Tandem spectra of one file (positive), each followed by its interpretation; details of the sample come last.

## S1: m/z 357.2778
357.2787 (I=999) "C24H37O2+ (precursor)"
247.1693 (I=141) "C16H23O2+"
240.2329 (I=86)
261.1837 (I=80) "C17H25O2+ (C7H12 lost)"
215.1792 (I=77) "C16H23+"
221.1542 (I=68) "C14H21O2+"
149.1327 (I=64) "C11H17+"
275.1986 (I=63)
147.1166 (I=55) "C11H15+"
135.1162 (I=53) "C10H15+"
Identity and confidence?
Ion formula C24H37O2+; adduct and structure open. Confidence 1.00. Elutes at 627 s.

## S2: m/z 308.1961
308.1964 (I=999) "C16H26N3O3+ (precursor)"
207.1125 (I=553) "C11H15N2O2+"
224.1391 (I=350) "C11H18N3O2+ (C5H8O lost)"
102.0910 (I=41) "C5H12NO+"
290.1872 (I=35)
291.1705 (I=21)
225.1231 (I=18)
281.1173 (I=17)
Best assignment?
Ion C16H26N3O3+, likely [M+H]+ of C16H25N3O3; structure open. Confidence 0.98. Elutes at 634 s.

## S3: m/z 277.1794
221.1171 (I=999) "C13H17O3+ (C4H8 lost)"
277.1794 (I=895) "C17H25O3+ (precursor)"
165.0545 (I=159) "C9H9O3+"
193.1222 (I=50) "C12H17O2+ (C5H8O lost)"
155.1065 (I=39)
Which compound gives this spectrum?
Ion formula C17H25O3+; adduct and structure open. Confidence 1.00. Elutes at 649 s.

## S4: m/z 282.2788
282.2790 (I=999) "C18H36NO+ (precursor)"
247.2419 (I=344) "C18H31+ (H2O + NH3 lost)"
265.2523 (I=309) "C18H33O+ (NH3 lost)"
97.1009 (I=131) "C7H13+"
135.1167 (I=106) "C10H15+"
111.1166 (I=97) "C8H15+"
149.1324 (I=96) "C11H17+"
114.0911 (I=93) "C6H12NO+"
128.1069 (I=88) "C7H14NO+"
95.0852 (I=86) "C7H11+"
Identity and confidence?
[M+H]+ of FA 18:1 amide, C18H35NO; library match, given at the level the spectrum supports. Double-bond position and branching are not determined. Elutes at 650 s.

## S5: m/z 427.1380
341.0650 (I=999) "C18H13O7+ (C5H10O lost)"
193.0493 (I=438) "C10H9O4+"
427.1382 (I=368) "C23H23O8+ (precursor)"
217.0857 (I=334) "C13H13O3+"
359.0757 (I=282) "C18H15O8+ (C5H8 lost)"
149.0232 (I=264) "C8H5O3+"
261.1118 (I=113) "C15H17O4+"
199.0752 (I=68) "C13H11O2+"
Annotation?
Tentative composition C23H23O8+. Confidence 0.82. Elutes at 653 s.

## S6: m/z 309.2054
221.1170 (I=999) "C13H17O3+ (C5H12O lost)"
253.1431 (I=880) "C14H21O4+ (C4H8 lost)"
115.0387 (I=307) "C5H7O3+"
309.2051 (I=296) "C18H29O4+ (precursor)"
193.1221 (I=113) "C12H17O2+"
165.0543 (I=75) "C9H9O3+"
277.1796 (I=63) "C17H25O3+ (CH4O lost)"
175.1115 (I=51) "C12H15O+"
203.1062 (I=50)
197.0807 (I=40) "C10H13O4+"
Identity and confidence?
Ion formula C18H29O4+; adduct and structure open. Confidence 0.99. Elutes at 694 s.

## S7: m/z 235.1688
235.1690 (I=999) "C15H23O2+ (precursor)"
165.0908 (I=126) "C10H13O2+ (C5H10 lost)"
128.9534 (I=115)
179.1064 (I=64) "C11H15O2+ (C4H8 lost)"
151.0751 (I=38) "C9H11O2+ (C6H12 lost)"
97.1009 (I=37) "C7H13+"
161.0958 (I=27) "C11H13O+ (C4H10O lost)"
217.1582 (I=27) "C15H21O+ (H2O lost)"
123.0437 (I=21) "C7H7O2+"
217.1949 (I=19)
What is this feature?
Ion C15H23O2+, likely [M+H]+ of C15H22O2; structure open. Confidence 0.93. Elutes at 696 s.

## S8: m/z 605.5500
605.5485 (I=999) "C39H73O4+ (precursor)"
95.0852 (I=508) "C7H11+"
109.1008 (I=364) "C8H13+"
265.2523 (I=234) "C18H33O+"
97.1007 (I=208) "C7H13+"
121.1009 (I=199) "C9H13+"
135.1165 (I=198) "C10H15+"
123.1162 (I=165) "C9H15+"
137.1324 (I=118) "C10H17+"
111.1166 (I=118) "C8H15+"
Identity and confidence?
Ion C39H73O4+, likely [M+H-H2O]+ of C39H74O5; structure open. Confidence 0.90. Elutes at 707 s.

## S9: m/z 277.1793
277.1794 (I=999) "C17H25O3+ (precursor)"
235.1691 (I=144) "C15H23O2+ (C2H2O lost)"
155.1065 (I=79) "C9H15O2+"
165.0909 (I=64) "C10H13O2+"
259.1690 (I=60) "C17H23O2+ (H2O lost)"
149.0596 (I=54) "C9H9O2+"
183.1165 (I=42) "C14H15+ (C3H10O3 lost)"
201.1271 (I=38) "C14H17O+ (C3H8O2 lost)"
159.1166 (I=35) "C12H15+"
221.1174 (I=35) "C13H17O3+ (C4H8 lost)"
What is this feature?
Ion formula C17H25O3+; adduct and structure open. Confidence 0.99. Elutes at 712 s.

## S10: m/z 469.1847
383.1125 (I=999) "C21H19O7+ (C5H10O lost)"
149.0233 (I=804) "C8H5O3+"
469.1854 (I=593) "C26H29O8+ (precursor)"
217.0858 (I=490) "C13H13O3+"
235.0964 (I=288) "C13H15O4+"
297.0390 (I=111) "C16H9O6+"
199.0754 (I=74) "C13H11O2+"
303.1588 (I=54) "C18H23O4+"
167.0337 (I=30)
Identity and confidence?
Tentative composition C26H29O8+. Confidence 0.66. Elutes at 723 s.

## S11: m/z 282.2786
282.2787 (I=999) "C18H36NO+ (precursor)"
247.2418 (I=353) "C18H31+ (H2O + NH3 lost)"
265.2522 (I=309) "C18H33O+ (NH3 lost)"
97.1008 (I=118) "C7H13+"
135.1167 (I=110) "C10H15+"
111.1166 (I=100) "C8H15+"
114.0911 (I=96) "C6H12NO+"
149.1323 (I=96) "C11H17+"
128.1067 (I=82) "C7H14NO+"
95.0851 (I=77) "C7H11+"
Identity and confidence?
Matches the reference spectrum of FA 18:1 amide: C18H35NO, ion [M+H]+. The chain is known only by its carbons and double bonds. Elutes at 730 s.

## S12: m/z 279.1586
223.1326 (I=999) "C13H19O3+ (C3H4O lost)"
149.0229 (I=658) "C8H5O3+"
261.2215 (I=329)
149.0595 (I=253) "C9H9O2+"
261.1862 (I=243)
109.1007 (I=240) "C8H13+"
95.0847 (I=174) "C7H11+"
121.1009 (I=166) "C9H13+"
205.1226 (I=165) "C13H17O2+ (C3H6O2 lost)"
243.2113 (I=145)
Annotation?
Ion C16H23O4+, likely [M+H]+ of C16H22O4; structure open. Confidence 0.92. Elutes at 733 s.
Candidates for C16H22O4 [M+H]+, with the chance of each: Dibutyl phthalate, CCCCOC(=O)c1ccccc1C(=O)OCCCC (0.19); Diisobutyl phthalate, CC(C)COC(=O)c1ccccc1C(=O)OCC(C)C (0.12); not listed (0.69)

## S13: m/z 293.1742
293.1733 (I=999) "C17H25O4+ (precursor)"
149.0595 (I=356) "C9H9O2+"
109.1008 (I=133) "C8H13+"
128.9534 (I=68)
237.1118 (I=38) "C13H17O4+ (C4H8 lost)"
233.1527 (I=36) "C15H21O2+ (C2H4O2 lost)"
265.1806 (I=27)
275.1989 (I=26)
123.1161 (I=20) "C9H15+"
135.1172 (I=16) "C10H15+"
Annotation?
Ion formula C17H25O4+; adduct and structure open. Confidence 1.00. Elutes at 743 s.

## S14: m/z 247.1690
247.1689 (I=999) "C16H23O2+ (precursor)"
229.1584 (I=260) "C16H21O+ (H2O lost)"
163.1117 (I=239) "C11H15O+ (C5H8O lost)"
201.1271 (I=132) "C14H17O+ (C2H6O lost)"
191.1065 (I=131) "C12H15O2+ (C4H8 lost)"
173.0959 (I=91) "C12H13O+ (C4H10O lost)"
177.0908 (I=87) "C11H13O2+ (C5H10 lost)"
135.0803 (I=52) "C9H11O+"
149.0596 (I=49) "C9H9O2+ (C7H14 lost)"
200.1193 (I=47) "C14H16O+•"
Best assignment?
Ion C16H23O2+, likely [M+H]+ of C16H22O2; structure open. Confidence 0.94. Elutes at 776 s.

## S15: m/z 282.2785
282.2790 (I=999) "C18H36NO+ (precursor)"
247.2420 (I=361) "C18H31+ (H2O + NH3 lost)"
265.2523 (I=316) "C18H33O+ (NH3 lost)"
97.1009 (I=137) "C7H13+"
135.1167 (I=113) "C10H15+"
149.1324 (I=109) "C11H17+"
114.0911 (I=99) "C6H12NO+"
111.1166 (I=98) "C8H15+"
95.0852 (I=89) "C7H11+"
128.1068 (I=80) "C7H14NO+"
Which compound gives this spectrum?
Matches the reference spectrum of FA 18:1 amide: C18H35NO, ion [M+H]+. The chain is known only by its carbons and double bonds. Elutes at 794 s.

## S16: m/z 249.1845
249.1844 (I=999) "C16H25O2+ (precursor)"
193.1221 (I=283) "C12H17O2+ (C4H8 lost)"
135.0802 (I=203) "C9H11O+"
151.0751 (I=195) "C9H11O2+ (C7H14 lost)"
231.1740 (I=126) "C16H23O+ (H2O lost)"
175.1115 (I=122) "C12H15O+ (C4H10O lost)"
179.1063 (I=96) "C11H15O2+ (C5H10 lost)"
149.0959 (I=94) "C10H13O+"
163.1116 (I=88) "C11H15O+ (C5H10O lost)"
189.1272 (I=63) "C13H17O+ (C3H8O lost)"
Which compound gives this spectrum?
Ion formula C16H25O2+; adduct and structure open. Confidence 1.00. Elutes at 824 s.

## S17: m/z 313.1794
191.1065 (I=999) "C12H15O2+"
135.0803 (I=428) "C9H11O+"
163.1116 (I=243) "C11H15O+"
107.0490 (I=85) "C7H7O+"
313.1794 (I=79) "C20H25O3+ (precursor)"
163.0752 (I=60) "C10H11O2+"
149.0596 (I=47) "C9H9O2+"
255.8894 (I=21)
128.9530 (I=21)
271.1665 (I=20)
What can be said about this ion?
Ion formula C20H25O3+; adduct and structure open. Confidence 1.00. Elutes at 831 s.

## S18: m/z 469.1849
401.1228 (I=999) "C21H21O8+ (C5H8 lost)"
383.1123 (I=616) "C21H19O7+ (C5H10O lost)"
235.0962 (I=428) "C13H15O4+"
469.1852 (I=383) "C26H29O8+ (precursor)"
149.0231 (I=287) "C8H5O3+"
184.0732 (I=280) "C9H12O4+•"
217.0857 (I=214) "C13H13O3+"
104.1067 (I=119)
199.0754 (I=117) "C13H11O2+"
297.0391 (I=51) "C16H9O6+"
What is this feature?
Tentative composition C26H29O8+. Confidence 0.76. Elutes at 844 s.
Candidates for C26H28O8 [M+H]+, with the chance of each: CC1(C)COC(=O)c2ccc(cc2)C(=O)OCC(C)(C)COC(=O)c2ccc(cc2)C(=O)OC1 (0.27); CC1(C)COC(=O)c2cccc(c2)C(=O)OCC(C)(C)COC(=O)c2cccc(c2)C(=O)OC1 (0.18); CC1(C)COC(=O)c2ccccc2C(=O)OCC(C)(C)COC(=O)c2ccccc2C(=O)OC1 (0.11); O=C1OCCCCCOC(=O)c2ccc(cc2)C(=O)OCCCCCOC(=O)c2ccc1cc2 (0.09); not listed (0.35)

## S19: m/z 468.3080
184.0730 (I=999) "C5H15NO4P+"
104.1067 (I=536) "C5H14NO+"
401.1226 (I=471)
468.3077 (I=432) "C22H47NO7P+ (precursor)"
383.1121 (I=261)
235.0963 (I=169) "C13H15O4+"
450.2979 (I=143) "C22H45NO6P+ (H2O lost)"
149.0230 (I=138) "C8H5O3+"
217.0857 (I=116) "C13H13O3+"
199.0757 (I=55) "C13H11O2+"
Identity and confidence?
Fragments are those of a lysophosphatidylcholine. Mass fits LPC 14:0, C22H46NO7P, as [M+H]+. The spectrum gives chain length, not branching or attachment site. Elutes at 847 s.

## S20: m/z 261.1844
261.1846 (I=999) "C17H25O2+ (precursor)"
191.1066 (I=105) "C12H15O2+ (C5H10 lost)"
243.1743 (I=98) "C17H23O+ (H2O lost)"
177.0912 (I=91) "C11H13O2+ (C6H12 lost)"
149.0598 (I=42) "C9H9O2+"
135.0805 (I=38) "C9H11O+"
187.1115 (I=21) "C13H15O+ (C4H10O lost)"
201.1264 (I=20) "C14H17O+ (C3H8O lost)"
215.1424 (I=16) "C15H19O+ (C2H6O lost)"
203.1416 (I=16)
Which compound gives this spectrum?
Ion formula C17H25O2+; adduct and structure open. Confidence 0.98. Elutes at 859 s.

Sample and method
Sample origin: Homo sapiens
Acquired on: LTQ Orbitrap Velos
Study design: Human Calu-3 2B4 lung cells were mock-treated or infected with MERS-CoV variants (icMERS, RFP-reporter, and deletion mutants delta16, delta35, delta4b) and sampled over a time course. Lipid extracts were analysed to study the host lipidome response to infection.
Method: lipidomics, positive mode
Material: Calu-3 2B4 cells
Treatment: icMERS-CoV infection
Time: 0 hours
Data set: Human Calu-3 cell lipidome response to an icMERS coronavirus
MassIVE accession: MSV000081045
